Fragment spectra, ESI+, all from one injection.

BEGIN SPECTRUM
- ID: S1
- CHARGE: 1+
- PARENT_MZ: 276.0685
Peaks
'91.0635': 74; '91.0684': 63; '158.0598': 267 <C10H8NO+>; '169.0526': 282 <C11H7NO+•>; '171.0676': 190 <C11H9NO+•>;
'172.0755': 106 <C11H10NO+>; '174.0369': 112 <C10H8NS+>; '202.0319': 999 <C11H8NOS+ (C3H6O2 lost)>; '216.0475': 333 <C12H10NOS+ (C2H4O2 lost)>; '229.9269': 64;
'244.0426': 202 <C13H10NO2S+ (CH4O lost)>; '276.0680': 767 <precursor>
END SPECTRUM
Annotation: Ion formula C14H14NO3S+; adduct and structure open. Retention time: 405 s.

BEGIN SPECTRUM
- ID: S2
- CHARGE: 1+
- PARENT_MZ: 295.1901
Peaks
'55.0181': 76 <C3H3O+>; '55.0545': 66 <C4H7+>; '67.0543': 82 <C5H7+>; '69.0700': 63 <C5H9+>; '79.0541': 66 <C6H7+>;
'81.0698': 287 <C6H9+>; '91.0539': 50 <C7H7+>; '91.0672': 48; '95.0853': 66 <C7H11+>; '107.0853': 45 <C8H11+>;
'109.0648': 119 <C7H9O+>; '109.1011': 51 <C8H13+>; '111.0440': 133 <C6H7O2+>; '119.0854': 47 <C9H11+>; '133.1014': 46 <C10H13+>;
'137.0596': 999 <C8H9O2+>; '175.1115': 62 <C12H15O+>; '203.1790': 66 <C15H23+ (C2H4O4 lost)>; '231.1739': 69 <C16H23O+ (CH2O2 + H2O lost)>; '249.1848': 85 <C16H25O2+ (CH2O2 lost)>;
'277.1797': 481 <C17H25O3+ (H2O lost)>; '295.1903': 101 <precursor>
END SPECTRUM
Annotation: Ion formula C17H27O4+; adduct and structure open. Retention time: 409 s.

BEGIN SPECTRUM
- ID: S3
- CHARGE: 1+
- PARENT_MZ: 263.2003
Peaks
'55.0545': 400 <C4H7+>; '67.0543': 347 <C5H7+>; '69.0698': 252 <C5H9+>; '79.0542': 766 <C6H7+>; '81.0698': 537 <C6H9+>;
'91.0541': 900 <C7H7+>; '93.0698': 999 <C7H9+>; '105.0698': 932 <C8H9+>; '107.0854': 401 <C8H11+>; '117.0697': 203 <C9H9+>;
'119.0855': 756 <C9H11+>; '121.1012': 245 <C9H13+>; '131.0854': 319 <C10H11+>; '133.1011': 626 <C10H13+>; '147.1167': 356 <C11H15+>;
'161.0963': 215 <C11H13O+>; '161.1324': 278 <C12H17+>; '175.1115': 252 <C12H15O+ (C5H12O lost)>; '193.1222': 224 <C12H17O2+ (C5H10 lost)>; '203.1793': 207 <C15H23+ (C2H4O2 lost)>;
'245.1894': 205 <C17H25O+ (H2O lost)>; '263.2001': 861 <precursor>
END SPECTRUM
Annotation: Ion formula C17H27O2+; adduct and structure open. Retention time: 412 s.

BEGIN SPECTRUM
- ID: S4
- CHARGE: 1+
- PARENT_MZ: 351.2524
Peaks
'55.0544': 415 <C4H7+>; '57.0337': 492 <C3H5O+>; '67.0543': 523 <C5H7+>; '69.0698': 322 <C5H9+>; '79.0541': 699 <C6H7+>;
'81.0698': 911 <C6H9+>; '91.0541': 526 <C7H7+>; '93.0698': 999 <C7H9+>; '95.0854': 654 <C7H11+>; '105.0698': 547 <C8H9+>;
'107.0855': 515 <C8H11+>; '109.1012': 243 <C8H13+>; '119.0855': 499 <C9H11+>; '121.1011': 496 <C9H13+>; '133.1013': 411 <C10H13+>;
'135.1167': 450 <C10H15+>; '147.1168': 426 <C11H15+>; '149.1324': 259 <C11H17+>; '159.1169': 231 <C12H15+>; '161.1325': 251 <C12H17+>;
'259.2052': 624 <C18H27O+ (C3H8O3 lost)>; '351.2524': 926 <precursor>
END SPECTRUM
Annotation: Ion formula C21H35O4+; adduct and structure open. Retention time: 422 s.

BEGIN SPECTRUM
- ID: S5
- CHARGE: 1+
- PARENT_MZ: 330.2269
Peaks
'55.0181': 33; '55.0546': 58 <C4H7+>; '60.0308': 35; '61.0213': 44; '73.0283': 52 <C3H5O2+>;
'79.0542': 65 <C6H7+>; '81.0697': 124 <C6H9+>; '95.0853': 49 <C7H11+>; '107.0853': 126 <C8H11+>; '109.0645': 83 <C7H9O+>;
'111.0437': 68 <C6H7O2+>; '119.0861': 50 <C9H11+>; '137.0597': 999 <C8H9O2+>; '149.0946': 53; '175.1473': 58 <C13H19+>;
'185.1326': 63 <C14H17+>; '213.1268': 62 <C15H17O+>; '232.8375': 45; '249.1487': 174 <C15H21O3+ (C2H11NO2 lost)>; '267.1582': 832 <C15H23O4+ (C2H9NO lost)>;
'281.1740': 190 <C16H25O4+ (CH7NO lost)>
END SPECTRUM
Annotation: C17H32NO5+; most likely C17H28O5 as [M+NH4]+. No structure assigned. Retention time: 426 s.
Structure candidates for C17H28O5 [M+NH4]+, most likely first: methyl 9-(2-methoxy-3,4-dimethyl-5-oxofuran-2-yl)nonanoate, COC(=O)CCCCCCCCC1(OC)OC(=O)C(C)=C1C: 44%; dimethyl 2-(2-oxocyclododecyl)propanedioate, COC(=O)C(C(=O)OC)C1CCCCCCCCCCC1=O: 8%; something else: 48%

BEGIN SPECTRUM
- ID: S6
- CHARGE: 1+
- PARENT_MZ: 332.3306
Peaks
'58.0653': 344 <C3H8N+>; '67.0545': 40 <C5H7+>; '69.0697': 80 <C5H9+>; '72.0396': 34; '81.0698': 44 <C6H9+>;
'91.0541': 869 <C7H7+>; '91.0635': 135; '93.0698': 94 <C7H9+>; '95.0853': 74 <C7H11+>; '97.1013': 93 <C7H13+>;
'121.1010': 194 <C9H13+>; '139.1119': 170; '197.9265': 42; '203.1272': 203; '240.2683': 216 <C16H34N+ (C7H8 lost)>;
'259.1895': 214; '286.8826': 53; '332.3305': 999 <precursor>
END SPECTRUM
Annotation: Benzyl-dimethyl-tetradecylammonium, CCCCCCCCCCCCCC[N+](C)(C)Cc1ccccc1 or a close isomer (C23H42N, [M]+). Class: Benzene and substituted derivatives. Retention time: 430 s.
Structure candidates for C23H42N [M]+, most likely first: Benzyl-dimethyl-tetradecylammonium, CCCCCCCCCCCCCC[N+](C)(C)Cc1ccccc1: 96%; something else: 4%

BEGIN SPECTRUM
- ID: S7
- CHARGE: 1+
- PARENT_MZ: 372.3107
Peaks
'57.0700': 138 <C4H9+>; '69.0698': 51 <C5H9+>; '71.0854': 81 <C5H11+>; '95.0850': 48 <C7H11+>; '283.2626': 999 <C18H35O2+ (C3H7NO2 lost)>
END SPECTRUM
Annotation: Tentative composition C21H42NO4+. Retention time: 436 s.

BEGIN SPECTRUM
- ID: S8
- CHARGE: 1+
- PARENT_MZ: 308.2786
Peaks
'53.0587': 35; '53.9777': 31; '55.9271': 31; '57.0701': 395 <C4H9+>; '71.0855': 336 <C5H11+>;
'85.1011': 245 <C6H13+>; '89.0596': 999; '91.0663': 69; '107.0697': 51 <C4H11O3+>; '133.0862': 262;
'151.0965': 811 <C6H15O4+>; '229.2160': 76 <C14H29O2+ (C2H9NO2 lost)>; '249.1666': 50; '258.2167': 44; '291.2530': 409 <C16H35O4+ (NH3 lost)>;
'297.7559': 50
END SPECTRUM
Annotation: C16H38NO4+; most likely C16H34O4 as [M+NH4]+. No structure assigned. Class: Organooxygen compounds. Retention time: 456 s.
Structure candidates for C16H34O4 [M+NH4]+, most likely first: 2-[2-(2-decoxyethoxy)ethoxy]ethanol, CCCCCCCCCCOCCOCCOCCO: 49%; 2-[2-[2-(8-methylnonoxy)ethoxy]ethoxy]ethanol, CC(C)CCCCCCCOCCOCCOCCO: 14%; 2-[2-[2-(3-methylnonoxy)ethoxy]ethoxy]ethanol, CCCCCCC(C)CCOCCOCCOCCO: 6%; 2-[2-[2-(7-methylnonoxy)ethoxy]ethoxy]ethanol, CCC(C)CCCCCCOCCOCCOCCO: 4%; something else: 27%

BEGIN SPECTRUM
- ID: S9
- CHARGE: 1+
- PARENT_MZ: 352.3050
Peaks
'57.0701': 345 <C4H9+>; '71.0855': 262 <C5H11+>; '73.0647': 68 <C4H9O+>; '85.1012': 252 <C6H13+>; '89.0597': 999;
'90.9864': 33; '91.0628': 73; '91.0686': 77; '107.0701': 99 <C4H11O3+>; '133.0860': 294;
'151.0960': 60 <C6H15O4+>; '151.9959': 36; '177.1121': 103; '181.8341': 33; '195.1228': 257 <C8H19O5+>;
'247.0970': 38; '335.2784': 641 <C18H39O5+ (NH3 lost)>
END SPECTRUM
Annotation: C18H42NO5+; most likely C18H38O5 as [M+NH4]+. No structure assigned. Class: Organooxygen compounds. Retention time: 457 s.
Structure candidates for C18H38O5 [M+NH4]+, most likely first: 2-[2-[2-(2-decoxyethoxy)ethoxy]ethoxy]ethanol, CCCCCCCCCCOCCOCCOCCOCCO: 37%; 2-[2-[2-[2-(8-methylnonoxy)ethoxy]ethoxy]ethoxy]ethanol, CC(C)CCCCCCCOCCOCCOCCOCCO: 5%; something else: 58%

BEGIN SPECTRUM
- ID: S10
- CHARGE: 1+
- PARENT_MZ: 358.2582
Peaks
'55.0180': 35; '67.0542': 57 <C5H7+>; '69.0702': 46 <C5H9+>; '79.0540': 39; '81.0697': 225 <C6H9+>;
'91.0660': 96; '93.0698': 41 <C7H9+>; '95.0854': 47 <C7H11+>; '107.0855': 47 <C8H11+>; '109.0646': 102 <C7H9O+>;
'111.0440': 124 <C6H7O2+>; '137.0596': 999 <C8H9O2+>; '147.1168': 73 <C11H15+>; '161.0955': 41 <C11H13O+>; '175.1113': 45 <C12H15O+>;
'203.1780': 40; '213.1622': 37; '231.1739': 94 <C16H23O+>; '249.1845': 89 <C16H25O2+>; '277.1793': 987 <C17H25O3+ (C2H11NO2 lost)>;
'295.1903': 319 <C17H27O4+ (C2H9NO lost)>; '309.2055': 168 <C18H29O4+ (CH7NO lost)>
END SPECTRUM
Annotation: C19H36NO5+; most likely C19H32O5 as [M+NH4]+. No structure assigned. Retention time: 461 s.
Structure candidates for C19H32O5 [M+NH4]+, most likely first: COC(=O)CCCCCCCCCCC1(OC)OC(=O)C(C)=C1C: 38%; something else: 62%

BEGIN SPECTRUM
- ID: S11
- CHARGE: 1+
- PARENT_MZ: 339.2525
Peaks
'55.0545': 186 <C4H7+>; '67.0543': 159 <C5H7+>; '69.0699': 194 <C5H9+>; '71.0855': 276 <C5H11+>; '81.0698': 284 <C6H9+>;
'91.0655': 189; '93.0698': 152 <C7H9+>; '95.0854': 270 <C7H11+>; '99.0803': 228 <C6H11O+>; '105.0697': 201 <C8H9+>;
'107.0854': 145 <C8H11+>; '109.0647': 305 <C7H9O+>; '119.0858': 135 <C9H11+>; '121.0646': 141 <C8H9O+>; '121.1014': 114 <C9H13+>;
'165.1273': 650 <C11H17O+>; '177.1278': 125 <C12H17O+>; '181.1582': 194 <C12H21O+>; '261.2206': 262 <C18H29O+ (C2H6O3 lost)>; '289.2159': 935 <C19H29O2+ (CH6O2 lost)>;
'307.2268': 226 <C19H31O3+ (CH4O lost)>; '321.2420': 999 <C20H33O3+ (H2O lost)>
END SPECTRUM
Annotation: C20H35O4+; most likely C20H34O4 as [M+H]+. No structure assigned. Retention time: 474 s.

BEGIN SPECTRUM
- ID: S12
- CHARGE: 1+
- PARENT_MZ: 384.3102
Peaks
'55.0544': 90 <C4H7+>; '67.0543': 59 <C5H7+>; '69.0700': 80 <C5H9+>; '71.0853': 125 <C5H11+>; '79.0541': 45 <C6H7+>;
'81.0698': 115 <C6H9+>; '91.0655': 106; '93.0698': 76 <C7H9+>; '95.0488': 48 <C6H7O+>; '95.0854': 106 <C7H11+>;
'99.0803': 127 <C6H11O+>; '105.0698': 48 <C8H9+>; '107.0853': 62 <C8H11+>; '109.0648': 104 <C7H9O+>; '119.0857': 53 <C9H11+>;
'165.1273': 259 <C11H17O+>; '177.1275': 65 <C12H17O+>; '181.1586': 74 <C12H21O+>; '261.2211': 96; '289.2159': 614 <C19H29O2+ (C3H13NO2 lost)>;
'307.2264': 126 <C19H31O3+ (C3H11NO lost)>; '321.2420': 999 <C20H33O3+ (C2H9NO lost)>
END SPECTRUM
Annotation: C22H42NO4+; most likely C22H38O4 as [M+NH4]+. No structure assigned. Retention time: 475 s.

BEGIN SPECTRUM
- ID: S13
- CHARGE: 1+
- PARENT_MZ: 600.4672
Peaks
'57.0700': 436 <C4H9+>; '71.0854': 305 <C5H11+>; '73.0649': 84 <C4H9O+>; '85.1011': 192 <C6H13+>; '86.0966': 85;
'87.0440': 64 <C4H7O2+>; '89.0596': 999 <C4H9O2+>; '91.0622': 103; '91.0682': 135; '97.1005': 61 <C7H13+>;
'104.1070': 173; '107.0703': 78 <C4H11O3+>; '111.1167': 53 <C8H15+>; '133.0859': 499 <C6H13O3+>; '155.0096': 61;
'177.1123': 169 <C8H17O4+>; '184.0733': 149 <C9H12O4+•>; '221.1379': 55 <C10H21O5+>; '257.2469': 120 <C16H33O2+>; '341.3044': 64;
'460.1099': 51; '583.4389': 109 <C30H63O10+ (NH3 lost)>
END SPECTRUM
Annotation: Ion formula C30H66NO10+; adduct and structure open. Class: Organooxygen compounds. Retention time: 497 s.

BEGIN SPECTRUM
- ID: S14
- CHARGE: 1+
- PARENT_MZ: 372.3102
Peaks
'55.0544': 216; '67.0542': 775; '69.0700': 232; '79.0541': 216 <C6H7+>; '81.0697': 999 <C6H9+>;
'83.0854': 242 <C6H11+>; '91.0543': 137 <C7H7+>; '93.0699': 243 <C7H9+>; '95.0854': 764 <C7H11+>; '97.1012': 130 <C7H13+>;
'105.0698': 141 <C8H9+>; '107.0852': 152 <C8H11+>; '109.1010': 374 <C8H13+>; '121.1011': 158 <C9H13+>; '123.1167': 217 <C9H15+>;
'133.1010': 155 <C10H13+>; '161.1321': 153 <C12H17+>; '165.1642': 112 <C12H21+>; '175.1487': 111 <C13H19+>; '245.2256': 449 <C18H29+>;
'263.2366': 524 <C18H31O+>; '337.2737': 445 <C21H37O3+ (H2O + NH3 lost)>
END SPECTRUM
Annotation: Tentative: MG 18:2 (C21H38O4, [M+NH4]+). Compound class: monoacylglycerol. Retention time: 500 s.

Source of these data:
Organism: Mus musculus
Instrument: Q Exactive
Study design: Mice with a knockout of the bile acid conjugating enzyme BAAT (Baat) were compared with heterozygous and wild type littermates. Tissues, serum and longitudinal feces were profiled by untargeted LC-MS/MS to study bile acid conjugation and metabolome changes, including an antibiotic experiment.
This injection: genotype: wild type; extract: 70% methanol; material: cecum
Study: BAAT knockout mouse metabolome
Accession: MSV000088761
